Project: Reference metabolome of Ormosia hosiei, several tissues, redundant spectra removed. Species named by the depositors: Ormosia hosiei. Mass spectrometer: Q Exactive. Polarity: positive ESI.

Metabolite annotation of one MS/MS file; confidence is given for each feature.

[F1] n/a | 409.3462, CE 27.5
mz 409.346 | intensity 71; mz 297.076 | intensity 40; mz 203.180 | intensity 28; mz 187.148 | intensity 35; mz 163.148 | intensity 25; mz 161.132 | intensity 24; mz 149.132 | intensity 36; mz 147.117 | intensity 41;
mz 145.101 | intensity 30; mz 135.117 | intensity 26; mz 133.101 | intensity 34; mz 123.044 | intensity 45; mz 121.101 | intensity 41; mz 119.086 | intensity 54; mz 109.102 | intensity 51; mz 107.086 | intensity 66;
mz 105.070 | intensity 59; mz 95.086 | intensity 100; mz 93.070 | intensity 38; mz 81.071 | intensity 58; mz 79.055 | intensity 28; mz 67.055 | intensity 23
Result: Composition C29H45O+; not identified further.
Peak formulas, by exact mass: 409.346: C29H45O+ precursor; 203.180: C15H23+; 187.148: C14H19+; 163.148: C12H19+; 161.132: C12H17+; 149.132: C11H17+; 147.117: C11H15+; 145.101: C11H13+; 135.117: C10H15+; 133.101: C10H13+; 121.101: C9H13+; 119.086: C9H11+; 109.102: C8H13+; 107.086: C8H11+; 105.070: C8H9+; 95.086: C7H11+; 93.070: C7H9+; 81.071: C6H9+; 79.055: C6H7+; 67.055: C5H7+

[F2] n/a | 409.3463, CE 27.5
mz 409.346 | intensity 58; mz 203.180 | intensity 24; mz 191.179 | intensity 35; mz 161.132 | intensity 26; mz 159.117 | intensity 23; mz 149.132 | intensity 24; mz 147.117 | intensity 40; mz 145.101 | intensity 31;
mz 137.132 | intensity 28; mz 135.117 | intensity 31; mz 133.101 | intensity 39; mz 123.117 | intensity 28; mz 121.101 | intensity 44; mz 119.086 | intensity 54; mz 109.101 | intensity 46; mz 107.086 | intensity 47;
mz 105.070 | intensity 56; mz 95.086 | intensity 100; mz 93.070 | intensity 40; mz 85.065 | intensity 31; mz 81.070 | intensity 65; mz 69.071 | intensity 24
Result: Composition C29H45O+; not identified further.
Peak formulas, by exact mass: 409.346: C29H45O+ precursor; 203.180: C15H23+; 191.179: C14H23+; 161.132: C12H17+; 159.117: C12H15+; 149.132: C11H17+; 147.117: C11H15+; 145.101: C11H13+; 137.132: C10H17+; 135.117: C10H15+; 133.101: C10H13+; 123.117: C9H15+; 121.101: C9H13+; 119.086: C9H11+; 109.101: C8H13+; 107.086: C8H11+; 105.070: C8H9+; 95.086: C7H11+; 93.070: C7H9+; 85.065: C5H9O+; 81.070: C6H9+; 69.071: C5H9+

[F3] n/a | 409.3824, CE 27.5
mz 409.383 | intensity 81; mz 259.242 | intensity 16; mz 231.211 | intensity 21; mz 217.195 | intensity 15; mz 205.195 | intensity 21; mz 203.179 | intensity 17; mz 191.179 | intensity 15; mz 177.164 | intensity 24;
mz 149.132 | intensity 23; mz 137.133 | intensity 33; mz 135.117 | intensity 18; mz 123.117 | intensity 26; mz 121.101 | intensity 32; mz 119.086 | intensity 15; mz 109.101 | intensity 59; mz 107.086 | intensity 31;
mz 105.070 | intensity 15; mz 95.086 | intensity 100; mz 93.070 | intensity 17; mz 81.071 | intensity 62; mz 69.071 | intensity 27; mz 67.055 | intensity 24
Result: Composition C30H49+; not identified further.
Peak formulas, by exact mass: 409.383: C30H49+ precursor; 259.242: C19H31+; 231.211: C17H27+; 217.195: C16H25+; 205.195: C15H25+; 203.179: C15H23+; 191.179: C14H23+; 177.164: C13H21+; 149.132: C11H17+; 137.133: C10H17+; 135.117: C10H15+; 123.117: C9H15+; 121.101: C9H13+; 119.086: C9H11+; 109.101: C8H13+; 107.086: C8H11+; 105.070: C8H9+; 95.086: C7H11+; 93.070: C7H9+; 81.071: C6H9+; 69.071: C5H9+; 67.055: C5H7+

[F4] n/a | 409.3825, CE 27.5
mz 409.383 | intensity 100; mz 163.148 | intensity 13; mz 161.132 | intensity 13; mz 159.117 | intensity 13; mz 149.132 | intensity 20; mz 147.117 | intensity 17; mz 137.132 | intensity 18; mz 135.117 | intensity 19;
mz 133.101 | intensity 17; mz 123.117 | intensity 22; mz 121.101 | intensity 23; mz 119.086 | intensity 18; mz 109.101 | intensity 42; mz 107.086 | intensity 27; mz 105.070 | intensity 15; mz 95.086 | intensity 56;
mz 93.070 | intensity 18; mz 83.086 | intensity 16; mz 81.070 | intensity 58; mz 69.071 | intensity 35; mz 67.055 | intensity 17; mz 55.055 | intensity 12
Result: Composition C30H49+; not identified further.
Peak formulas, by exact mass: 409.383: C30H49+ precursor; 163.148: C12H19+; 161.132: C12H17+; 159.117: C12H15+; 149.132: C11H17+; 147.117: C11H15+; 137.132: C10H17+; 135.117: C10H15+; 133.101: C10H13+; 123.117: C9H15+; 121.101: C9H13+; 119.086: C9H11+; 109.101: C8H13+; 107.086: C8H11+; 105.070: C8H9+; 95.086: C7H11+; 93.070: C7H9+; 83.086: C6H11+; 81.070: C6H9+; 69.071: C5H9+; 67.055: C5H7+; 55.055: C4H7+

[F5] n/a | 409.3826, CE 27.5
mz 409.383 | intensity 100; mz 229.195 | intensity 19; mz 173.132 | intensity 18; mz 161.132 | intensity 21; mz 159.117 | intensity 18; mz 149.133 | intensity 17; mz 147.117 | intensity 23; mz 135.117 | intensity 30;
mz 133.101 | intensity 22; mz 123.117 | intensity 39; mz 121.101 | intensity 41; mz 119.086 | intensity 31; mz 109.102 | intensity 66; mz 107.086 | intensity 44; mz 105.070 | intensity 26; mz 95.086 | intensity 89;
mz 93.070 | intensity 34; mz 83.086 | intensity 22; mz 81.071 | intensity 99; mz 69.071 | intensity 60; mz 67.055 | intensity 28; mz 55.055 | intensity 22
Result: Composition C30H49+; not identified further.
Peak formulas, by exact mass: 409.383: C30H49+ precursor; 229.195: C17H25+; 173.132: C13H17+; 161.132: C12H17+; 159.117: C12H15+; 149.133: C11H17+; 147.117: C11H15+; 135.117: C10H15+; 133.101: C10H13+; 123.117: C9H15+; 121.101: C9H13+; 119.086: C9H11+; 109.102: C8H13+; 107.086: C8H11+; 105.070: C8H9+; 95.086: C7H11+; 93.070: C7H9+; 83.086: C6H11+; 81.071: C6H9+; 69.071: C5H9+; 67.055: C5H7+; 55.055: C4H7+

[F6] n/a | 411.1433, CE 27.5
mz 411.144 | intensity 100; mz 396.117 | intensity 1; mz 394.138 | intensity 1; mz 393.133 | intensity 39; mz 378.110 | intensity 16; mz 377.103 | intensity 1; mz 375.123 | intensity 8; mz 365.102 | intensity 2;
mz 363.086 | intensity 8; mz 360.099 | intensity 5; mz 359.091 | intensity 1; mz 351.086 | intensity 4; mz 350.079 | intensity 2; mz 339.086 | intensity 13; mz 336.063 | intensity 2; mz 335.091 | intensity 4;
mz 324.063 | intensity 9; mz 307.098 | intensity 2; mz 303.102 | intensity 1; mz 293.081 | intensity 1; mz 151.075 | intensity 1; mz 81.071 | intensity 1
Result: Likely formula C23H22O7 ([M+H]+, ion C23H23O7+).
Peak formulas, by exact mass: 411.144: C23H23O7+ precursor; 393.133: C23H21O6+; 378.110: C22H18O6+•; 375.123: C23H19O5+; 365.102: C21H17O6+; 363.086: C21H15O6+; 360.099: C22H16O5+•; 351.086: C20H15O6+; 339.086: C19H15O6+; 335.091: C20H15O5+; 324.063: C18H12O6+•

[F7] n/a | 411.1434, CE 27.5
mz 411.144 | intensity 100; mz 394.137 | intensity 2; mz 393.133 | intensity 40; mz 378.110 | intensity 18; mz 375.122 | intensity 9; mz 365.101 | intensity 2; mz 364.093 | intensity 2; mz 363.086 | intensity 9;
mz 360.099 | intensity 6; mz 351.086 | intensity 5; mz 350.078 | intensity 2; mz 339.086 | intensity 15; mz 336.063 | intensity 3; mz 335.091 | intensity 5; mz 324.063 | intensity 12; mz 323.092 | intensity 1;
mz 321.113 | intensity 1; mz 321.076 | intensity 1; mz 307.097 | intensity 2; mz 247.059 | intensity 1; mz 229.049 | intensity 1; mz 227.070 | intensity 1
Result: Composition C23H23O7+; not identified further.
Peak formulas, by exact mass: 411.144: C23H23O7+ precursor; 393.133: C23H21O6+; 378.110: C22H18O6+•; 375.122: C23H19O5+; 363.086: C21H15O6+; 360.099: C22H16O5+•; 351.086: C20H15O6+; 339.086: C19H15O6+; 335.091: C20H15O5+; 324.063: C18H12O6+•; 307.097: C19H15O4+

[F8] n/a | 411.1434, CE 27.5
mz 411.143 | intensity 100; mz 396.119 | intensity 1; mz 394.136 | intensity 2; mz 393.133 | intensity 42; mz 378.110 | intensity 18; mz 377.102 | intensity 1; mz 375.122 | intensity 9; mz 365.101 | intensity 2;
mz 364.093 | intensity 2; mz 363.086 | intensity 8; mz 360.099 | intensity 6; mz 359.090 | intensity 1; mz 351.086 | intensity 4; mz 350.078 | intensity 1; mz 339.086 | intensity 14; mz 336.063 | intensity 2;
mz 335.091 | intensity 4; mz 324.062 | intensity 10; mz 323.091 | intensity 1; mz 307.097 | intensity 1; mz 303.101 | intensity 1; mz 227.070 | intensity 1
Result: Likely formula C23H22O7 ([M+H]+, ion C23H23O7+).
Peak formulas, by exact mass: 411.143: C23H23O7+ precursor; 393.133: C23H21O6+; 378.110: C22H18O6+•; 375.122: C23H19O5+; 365.101: C21H17O6+; 363.086: C21H15O6+; 360.099: C22H16O5+•; 351.086: C20H15O6+; 339.086: C19H15O6+; 335.091: C20H15O5+; 324.062: C18H12O6+•

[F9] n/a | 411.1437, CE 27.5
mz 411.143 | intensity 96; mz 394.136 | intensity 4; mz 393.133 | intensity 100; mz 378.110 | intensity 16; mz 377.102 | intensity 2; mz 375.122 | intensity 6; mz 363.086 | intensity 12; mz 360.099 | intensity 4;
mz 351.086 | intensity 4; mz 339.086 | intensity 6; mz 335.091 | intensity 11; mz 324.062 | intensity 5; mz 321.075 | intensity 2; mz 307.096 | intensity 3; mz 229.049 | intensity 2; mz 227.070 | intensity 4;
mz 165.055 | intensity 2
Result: Composition C23H23O7+; not identified further.
Peak formulas, by exact mass: 411.143: C23H23O7+ precursor; 393.133: C23H21O6+; 378.110: C22H18O6+•; 375.122: C23H19O5+; 363.086: C21H15O6+; 339.086: C19H15O6+; 335.091: C20H15O5+

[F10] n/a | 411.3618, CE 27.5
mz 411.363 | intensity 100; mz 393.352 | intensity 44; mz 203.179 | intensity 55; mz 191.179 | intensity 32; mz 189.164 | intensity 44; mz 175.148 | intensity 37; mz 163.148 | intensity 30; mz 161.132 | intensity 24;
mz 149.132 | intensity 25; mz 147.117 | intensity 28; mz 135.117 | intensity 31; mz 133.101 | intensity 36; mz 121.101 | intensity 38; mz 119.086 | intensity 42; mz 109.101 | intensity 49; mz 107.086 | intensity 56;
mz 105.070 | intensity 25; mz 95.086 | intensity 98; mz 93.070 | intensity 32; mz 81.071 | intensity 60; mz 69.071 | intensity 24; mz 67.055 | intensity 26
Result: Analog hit: Katonic acid methyl ester | COC(=O)C1(C)CCC2(C)CCC3(C)C(=CCC4C5(C)CCC(O)C(C)(C)C5CCC43C)C2C1 | [M+H-H2O]+ | delta -42.0106 | -C2H2O. Ion formula C29H47O+.
Peak formulas, by exact mass: 411.363: C29H47O+ precursor; 393.352: C29H45+; 203.179: C15H23+; 191.179: C14H23+; 189.164: C14H21+; 175.148: C13H19+; 163.148: C12H19+; 161.132: C12H17+; 149.132: C11H17+; 147.117: C11H15+; 135.117: C10H15+; 133.101: C10H13+; 121.101: C9H13+; 119.086: C9H11+; 109.101: C8H13+; 107.086: C8H11+; 105.070: C8H9+; 95.086: C7H11+; 93.070: C7H9+; 81.071: C6H9+; 69.071: C5H9+; 67.055: C5H7+

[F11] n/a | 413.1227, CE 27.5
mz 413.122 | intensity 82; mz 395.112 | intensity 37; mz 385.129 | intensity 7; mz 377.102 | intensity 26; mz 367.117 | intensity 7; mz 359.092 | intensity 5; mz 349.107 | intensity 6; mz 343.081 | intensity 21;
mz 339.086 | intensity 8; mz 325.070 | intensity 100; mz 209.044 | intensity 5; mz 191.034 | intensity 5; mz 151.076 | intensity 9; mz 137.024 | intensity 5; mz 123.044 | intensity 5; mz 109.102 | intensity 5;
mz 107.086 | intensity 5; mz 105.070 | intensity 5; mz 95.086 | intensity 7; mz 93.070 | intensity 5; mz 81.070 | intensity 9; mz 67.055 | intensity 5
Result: Composition C22H21O8+; not identified further.
Peak formulas, by exact mass: 413.122: C22H21O8+ precursor; 395.112: C22H19O7+; 385.129: C21H21O7+; 377.102: C22H17O6+; 367.117: C21H19O6+; 359.092: C22H15O5+; 349.107: C21H17O5+; 343.081: C18H15O7+; 339.086: C19H15O6+; 325.070: C18H13O6+; 209.044: C10H9O5+; 191.034: C10H7O4+; 151.076: C9H11O2+; 137.024: C7H5O3+; 123.044: C7H7O2+; 109.102: C8H13+; 107.086: C8H11+; 105.070: C8H9+; 95.086: C7H11+; 93.070: C7H9+; 81.070: C6H9+; 67.055: C5H7+

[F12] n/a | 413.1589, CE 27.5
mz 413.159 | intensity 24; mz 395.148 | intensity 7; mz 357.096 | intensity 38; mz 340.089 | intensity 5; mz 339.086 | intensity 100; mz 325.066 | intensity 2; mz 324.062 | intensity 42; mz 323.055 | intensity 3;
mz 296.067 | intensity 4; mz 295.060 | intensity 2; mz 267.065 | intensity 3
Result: Likely formula C23H24O7 ([M+H]+, ion C23H25O7+).
Peak formulas, by exact mass: 413.159: C23H25O7+ precursor; 395.148: C23H23O6+; 357.096: C19H17O7+; 339.086: C19H15O6+; 324.062: C18H12O6+•

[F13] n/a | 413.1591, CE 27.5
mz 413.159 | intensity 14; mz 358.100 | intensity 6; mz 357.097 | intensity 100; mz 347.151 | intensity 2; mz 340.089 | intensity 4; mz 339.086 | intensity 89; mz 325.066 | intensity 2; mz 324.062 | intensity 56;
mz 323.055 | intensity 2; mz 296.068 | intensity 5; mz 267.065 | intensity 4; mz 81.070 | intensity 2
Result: Likely formula C23H24O7 ([M+H]+, ion C23H25O7+).
Peak formulas, by exact mass: 413.159: C23H25O7+ precursor; 357.097: C19H17O7+; 339.086: C19H15O6+; 324.062: C18H12O6+•

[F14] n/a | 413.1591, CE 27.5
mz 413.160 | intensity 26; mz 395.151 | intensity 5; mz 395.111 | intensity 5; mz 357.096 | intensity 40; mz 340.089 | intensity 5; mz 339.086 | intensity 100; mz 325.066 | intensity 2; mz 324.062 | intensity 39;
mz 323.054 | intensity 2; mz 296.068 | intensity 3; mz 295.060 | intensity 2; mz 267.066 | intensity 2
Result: Likely formula C23H24O7 ([M+H]+, ion C23H25O7+).
Peak formulas, by exact mass: 413.160: C23H25O7+ precursor; 395.151: C23H23O6+; 357.096: C19H17O7+; 339.086: C19H15O6+; 324.062: C18H12O6+•

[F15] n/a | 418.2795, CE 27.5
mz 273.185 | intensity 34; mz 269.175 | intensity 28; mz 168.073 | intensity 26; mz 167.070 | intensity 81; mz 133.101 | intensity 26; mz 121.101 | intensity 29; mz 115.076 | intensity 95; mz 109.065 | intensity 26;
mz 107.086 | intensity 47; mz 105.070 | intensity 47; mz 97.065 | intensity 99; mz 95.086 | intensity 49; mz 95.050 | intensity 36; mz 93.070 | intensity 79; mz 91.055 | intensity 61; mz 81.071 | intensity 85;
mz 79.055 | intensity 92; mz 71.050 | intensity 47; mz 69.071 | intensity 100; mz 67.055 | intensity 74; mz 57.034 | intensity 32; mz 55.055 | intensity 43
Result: Likely formula C21H36O7 ([M+NH4]+, ion C21H40NO7+).
Peak formulas, by exact mass: 273.185: C18H25O2+; 269.175: C15H25O4+; 167.070: C9H11O3+; 133.101: C10H13+; 121.101: C9H13+; 115.076: C6H11O2+; 109.065: C7H9O+; 107.086: C8H11+; 105.070: C8H9+; 97.065: C6H9O+; 95.086: C7H11+; 95.050: C6H7O+; 93.070: C7H9+; 91.055: C7H7+; 81.071: C6H9+; 79.055: C6H7+; 71.050: C4H7O+; 69.071: C5H9+; 67.055: C5H7+; 57.034: C3H5O+; 55.055: C4H7+

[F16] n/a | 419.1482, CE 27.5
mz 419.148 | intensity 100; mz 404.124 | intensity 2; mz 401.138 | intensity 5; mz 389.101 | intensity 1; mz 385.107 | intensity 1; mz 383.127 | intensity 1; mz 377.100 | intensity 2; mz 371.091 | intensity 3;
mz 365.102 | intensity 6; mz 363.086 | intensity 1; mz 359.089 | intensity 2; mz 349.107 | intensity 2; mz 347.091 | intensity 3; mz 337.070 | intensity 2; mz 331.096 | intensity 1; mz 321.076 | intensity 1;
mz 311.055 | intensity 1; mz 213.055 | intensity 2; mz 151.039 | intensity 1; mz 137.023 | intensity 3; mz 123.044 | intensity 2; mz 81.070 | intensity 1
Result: Likely formula C25H22O6 ([M+H]+, ion C25H23O6+).
Peak formulas, by exact mass: 419.148: C25H23O6+ precursor; 401.138: C25H21O5+; 389.101: C23H17O6+; 385.107: C24H17O5+; 383.127: C25H19O4+; 371.091: C23H15O5+; 365.102: C21H17O6+; 363.086: C21H15O6+; 349.107: C21H17O5+; 347.091: C21H15O5+; 337.070: C19H13O6+; 331.096: C21H15O4+; 321.076: C19H13O5+; 311.055: C17H11O6+; 213.055: C13H9O3+; 151.039: C8H7O3+; 137.023: C7H5O3+; 123.044: C7H7O2+; 81.070: C6H9+

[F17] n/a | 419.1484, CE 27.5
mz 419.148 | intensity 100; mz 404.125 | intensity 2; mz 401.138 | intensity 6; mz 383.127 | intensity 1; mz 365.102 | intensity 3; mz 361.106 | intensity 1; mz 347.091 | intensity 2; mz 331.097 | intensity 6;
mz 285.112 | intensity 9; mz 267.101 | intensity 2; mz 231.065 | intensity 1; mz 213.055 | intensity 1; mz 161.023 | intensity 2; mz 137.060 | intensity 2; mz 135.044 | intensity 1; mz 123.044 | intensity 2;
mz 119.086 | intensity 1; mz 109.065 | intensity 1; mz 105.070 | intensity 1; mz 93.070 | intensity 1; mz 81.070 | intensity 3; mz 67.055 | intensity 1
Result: Composition C25H23O6+; not identified further.
Peak formulas, by exact mass: 419.148: C25H23O6+ precursor; 404.125: C24H20O6+•; 401.138: C25H21O5+; 383.127: C25H19O4+; 365.102: C21H17O6+; 361.106: C22H17O5+; 347.091: C21H15O5+; 331.097: C21H15O4+; 285.112: C17H17O4+; 267.101: C17H15O3+; 231.065: C13H11O4+; 213.055: C13H9O3+; 161.023: C9H5O3+; 137.060: C8H9O2+; 135.044: C8H7O2+; 123.044: C7H7O2+; 119.086: C9H11+; 109.065: C7H9O+; 105.070: C8H9+; 93.070: C7H9+; 81.070: C6H9+; 67.055: C5H7+

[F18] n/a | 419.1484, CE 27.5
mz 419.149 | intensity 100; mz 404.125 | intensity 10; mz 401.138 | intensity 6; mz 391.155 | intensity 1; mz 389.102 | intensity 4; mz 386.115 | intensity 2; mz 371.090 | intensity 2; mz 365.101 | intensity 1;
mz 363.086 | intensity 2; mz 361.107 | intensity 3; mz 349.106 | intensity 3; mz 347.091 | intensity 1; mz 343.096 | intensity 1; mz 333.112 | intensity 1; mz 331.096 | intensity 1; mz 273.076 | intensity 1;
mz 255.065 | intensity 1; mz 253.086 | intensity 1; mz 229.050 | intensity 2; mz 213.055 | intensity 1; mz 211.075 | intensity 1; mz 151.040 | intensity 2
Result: Composition C25H23O6+; not identified further.
Peak formulas, by exact mass: 419.149: C25H23O6+ precursor; 404.125: C24H20O6+•; 401.138: C25H21O5+; 391.155: C24H23O5+; 389.102: C23H17O6+; 386.115: C24H18O5+•; 365.101: C21H17O6+; 363.086: C21H15O6+; 361.107: C22H17O5+; 349.106: C21H17O5+; 347.091: C21H15O5+; 343.096: C22H15O4+; 333.112: C21H17O4+; 331.096: C21H15O4+; 273.076: C15H13O5+; 255.065: C15H11O4+; 253.086: C16H13O3+; 229.050: C13H9O4+; 213.055: C13H9O3+; 211.075: C14H11O2+; 151.040: C8H7O3+

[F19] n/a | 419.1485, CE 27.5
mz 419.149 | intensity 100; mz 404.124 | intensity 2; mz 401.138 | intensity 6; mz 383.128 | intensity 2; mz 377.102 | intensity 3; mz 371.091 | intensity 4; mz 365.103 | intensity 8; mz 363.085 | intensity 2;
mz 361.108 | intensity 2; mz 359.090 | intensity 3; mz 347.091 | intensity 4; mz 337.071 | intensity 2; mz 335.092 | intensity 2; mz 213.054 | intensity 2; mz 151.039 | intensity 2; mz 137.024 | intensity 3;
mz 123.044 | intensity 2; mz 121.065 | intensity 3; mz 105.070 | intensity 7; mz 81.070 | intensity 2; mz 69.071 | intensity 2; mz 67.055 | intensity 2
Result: Likely formula C25H22O6 ([M+H]+, ion C25H23O6+).
Peak formulas, by exact mass: 419.149: C25H23O6+ precursor; 404.124: C24H20O6+•; 401.138: C25H21O5+; 383.128: C25H19O4+; 377.102: C22H17O6+; 371.091: C23H15O5+; 365.103: C21H17O6+; 363.085: C21H15O6+; 361.108: C22H17O5+; 347.091: C21H15O5+; 337.071: C19H13O6+; 335.092: C20H15O5+; 213.054: C13H9O3+; 151.039: C8H7O3+; 137.024: C7H5O3+; 123.044: C7H7O2+; 121.065: C8H9O+; 105.070: C8H9+; 81.070: C6H9+; 69.071: C5H9+; 67.055: C5H7+

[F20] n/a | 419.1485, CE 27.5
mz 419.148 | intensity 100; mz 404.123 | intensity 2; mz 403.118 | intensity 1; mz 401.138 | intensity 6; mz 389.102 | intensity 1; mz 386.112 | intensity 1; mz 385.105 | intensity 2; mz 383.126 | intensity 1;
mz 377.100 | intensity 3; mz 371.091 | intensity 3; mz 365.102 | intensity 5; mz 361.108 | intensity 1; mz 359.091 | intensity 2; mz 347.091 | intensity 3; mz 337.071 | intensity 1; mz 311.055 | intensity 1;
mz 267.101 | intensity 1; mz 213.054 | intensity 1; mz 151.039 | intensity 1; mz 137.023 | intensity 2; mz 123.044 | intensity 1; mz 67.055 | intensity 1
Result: Likely formula C25H22O6 ([M+H]+, ion C25H23O6+).
Peak formulas, by exact mass: 419.148: C25H23O6+ precursor; 403.118: C24H19O6+; 401.138: C25H21O5+; 389.102: C23H17O6+; 371.091: C23H15O5+; 365.102: C21H17O6+; 361.108: C22H17O5+; 359.091: C22H15O5+; 347.091: C21H15O5+; 337.071: C19H13O6+; 311.055: C17H11O6+; 267.101: C17H15O3+; 213.054: C13H9O3+; 151.039: C8H7O3+; 137.023: C7H5O3+; 123.044: C7H7O2+; 67.055: C5H7+
